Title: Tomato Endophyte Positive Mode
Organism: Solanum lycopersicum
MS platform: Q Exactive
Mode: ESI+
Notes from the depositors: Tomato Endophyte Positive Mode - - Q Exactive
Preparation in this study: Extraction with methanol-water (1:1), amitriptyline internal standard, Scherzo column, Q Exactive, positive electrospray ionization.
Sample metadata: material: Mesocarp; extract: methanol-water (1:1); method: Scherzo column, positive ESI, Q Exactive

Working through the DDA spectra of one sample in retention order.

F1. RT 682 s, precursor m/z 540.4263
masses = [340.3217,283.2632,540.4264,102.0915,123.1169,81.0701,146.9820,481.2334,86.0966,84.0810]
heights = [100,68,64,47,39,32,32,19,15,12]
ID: Likely formula C31H57NO6 ([M+H]+, ion C31H58NO6+). Class: Fatty Acyls. Confidence 0.93.
Ranked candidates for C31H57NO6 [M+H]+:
0.23 CCCCCCCCCCCCCCCC(=O)OCCN1C(C)(C)CC(OC(=O)CCC(=O)O)CC1(C)C (in silico)
0.77 none of these

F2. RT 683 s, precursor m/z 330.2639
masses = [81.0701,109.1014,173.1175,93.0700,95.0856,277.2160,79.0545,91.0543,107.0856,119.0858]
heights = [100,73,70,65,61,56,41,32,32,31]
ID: Ion formula C18H36NO4+; adduct and structure open. Confidence 1.00.

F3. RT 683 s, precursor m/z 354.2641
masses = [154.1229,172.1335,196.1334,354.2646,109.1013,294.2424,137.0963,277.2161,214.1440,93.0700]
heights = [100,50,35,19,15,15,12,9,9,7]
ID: Fragments: 172.1335 C9H18NO2+, 154.1229 C9H16NO+. Ion formula C20H36NO4+; adduct and structure open. Confidence 0.98.

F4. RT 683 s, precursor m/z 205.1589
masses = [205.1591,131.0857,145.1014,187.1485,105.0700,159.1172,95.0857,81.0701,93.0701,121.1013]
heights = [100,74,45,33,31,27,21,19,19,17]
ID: Ion formula C14H21O+; adduct and structure open. Confidence 1.00.

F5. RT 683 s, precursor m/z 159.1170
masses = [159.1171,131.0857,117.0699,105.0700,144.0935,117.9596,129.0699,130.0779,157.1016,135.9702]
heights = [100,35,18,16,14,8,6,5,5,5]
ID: Fragment formulas: 131.0857 C10H11+, 129.0699 C10H9+, 117.0699 C9H9+, 105.0700 C8H9+. Ion formula C12H15+; adduct and structure open. Confidence 1.00.

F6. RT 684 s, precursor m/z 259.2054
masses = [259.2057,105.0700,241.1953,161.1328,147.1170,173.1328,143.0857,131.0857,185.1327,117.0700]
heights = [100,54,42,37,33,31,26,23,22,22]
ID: Assigned ions: 241.1953 C18H25+, 161.1328 C12H17+, 147.1170 C11H15+, 105.0700 C8H9+. Ion formula C18H27O+; adduct and structure open. Class: Fatty Acyls. Confidence 1.00.

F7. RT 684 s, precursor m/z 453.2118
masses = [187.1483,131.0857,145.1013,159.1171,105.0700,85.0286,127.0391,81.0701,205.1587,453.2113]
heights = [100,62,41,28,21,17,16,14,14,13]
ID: Peaks explained: 187.1483 C14H19+, 145.1013 C11H13+, 131.0857 C10H11+. Ion formula C23H33O9+; adduct and structure open. Confidence 0.93.

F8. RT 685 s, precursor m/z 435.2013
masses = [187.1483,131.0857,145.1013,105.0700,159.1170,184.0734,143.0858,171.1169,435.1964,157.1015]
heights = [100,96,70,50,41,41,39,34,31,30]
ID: Peaks explained: 187.1483 C14H19+, 159.1170 C12H15+, 145.1013 C11H13+, 143.0858 C11H11+, 131.0857 C10H11+, 105.0700 C8H9+. Precursor ion composition C23H31O8+; no structure assigned.
